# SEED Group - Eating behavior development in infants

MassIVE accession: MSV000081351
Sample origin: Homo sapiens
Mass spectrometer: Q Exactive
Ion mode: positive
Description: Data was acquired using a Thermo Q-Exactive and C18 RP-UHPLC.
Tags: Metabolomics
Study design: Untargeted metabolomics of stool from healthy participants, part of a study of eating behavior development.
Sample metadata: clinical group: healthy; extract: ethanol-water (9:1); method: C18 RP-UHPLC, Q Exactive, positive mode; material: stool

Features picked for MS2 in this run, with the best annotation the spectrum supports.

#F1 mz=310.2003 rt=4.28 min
above 20% of base peak: 85.028 [C4H5O2+],251.128 [C14H19O4+ (C3H9N lost)],310.202 [precursor]
5-20%: 79.054 [C6H7+],81.070 [C6H9+],89.060,93.070 [C7H9+],95.085 [C7H11+],107.085 [C8H11+],110.071,121.101,149.096 [C10H13O+],156.077,167.107 [C10H15O2+],286.932
below 5%: 60.081 [C3H10N+],73.029 [C3H5O2+],131.086 [C10H11+]
-> acylcarnitine; CAR 10:3; C17H27NO4; [M+H]+.

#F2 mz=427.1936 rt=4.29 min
above 20% of base peak: 83.049 [C5H7O+],105.070 [C8H9+],119.085 [C9H11+],121.101,147.117 [C11H15+],165.127 [C11H17O+],307.151 [C15H24NaO5+],367.172 [C17H28NaO7+ (C2H4O2 lost)],427.192 [precursor]
5-20%: 67.054 [C5H7+],79.054 [C6H7+],81.070 [C6H9+],91.054 [C7H7+],93.070 [C7H9+],95.085 [C7H11+],107.086 [C8H11+],109.065 [C7H9O+],247.130 [C13H20NaO3+]
-> Likely formula C19H32O9 ([M+Na]+, ion C19H32NaO9+). Confidence 0.97.

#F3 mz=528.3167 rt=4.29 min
above 20% of base peak: 281.226 [C21H29+],299.236 [C21H31O+],317.247 [C21H33O2+]
5-20%: 85.065 [C5H9O+],111.080 [C7H11O+],141.018 [C6H5O4+],147.117 [C11H15+],161.132 [C12H17+],253.195 [C19H25+],255.210 [C19H27+],257.226 [C19H29+],282.229,300.240,335.257 [C21H35O3+]
below 5%: 159.117 [C12H15+],171.117 [C13H15+],225.164 [C17H21+],271.205 [C19H27O+]
-> Likely formula C27H42O9 ([M+NH4]+, ion C27H46NO9+). Confidence 0.95.

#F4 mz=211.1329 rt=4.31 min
above 20% of base peak: 69.070 [C5H9+],71.049 [C4H7O+],79.054 [C6H7+],81.070 [C6H9+],93.070 [C7H9+],95.049 [C6H7O+],107.086 [C8H11+],109.101 [C8H13+],133.101,151.112 [C10H15O+ (C2H4O2 lost)]
5-20%: 67.055 [C5H7+],84.960,85.065 [C5H9O+],86.096,91.054 [C7H7+],105.070 [C8H9+],109.065 [C7H9O+],164.107
-> Ion formula C12H19O3+; adduct and structure open. Confidence 1.00.

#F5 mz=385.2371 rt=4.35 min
above 20% of base peak: 81.070 [C6H9+],85.029 [C4H5O2+],93.070 [C7H9+],95.085 [C7H11+],137.060 [C8H9O2+],367.228 [C24H31O3+ (H2O lost)]
5-20%: 79.054 [C6H7+],89.060,105.070 [C8H9+],107.086 [C8H11+],109.101 [C8H13+],119.085 [C9H11+],121.101,133.101,135.080 [C9H11O+],145.101 [C11H13+],261.185 [C17H25O2+],349.216 [C24H29O2+ (2 H2O lost)]
-> Ion formula C24H33O4+; adduct and structure open. Confidence 1.00.
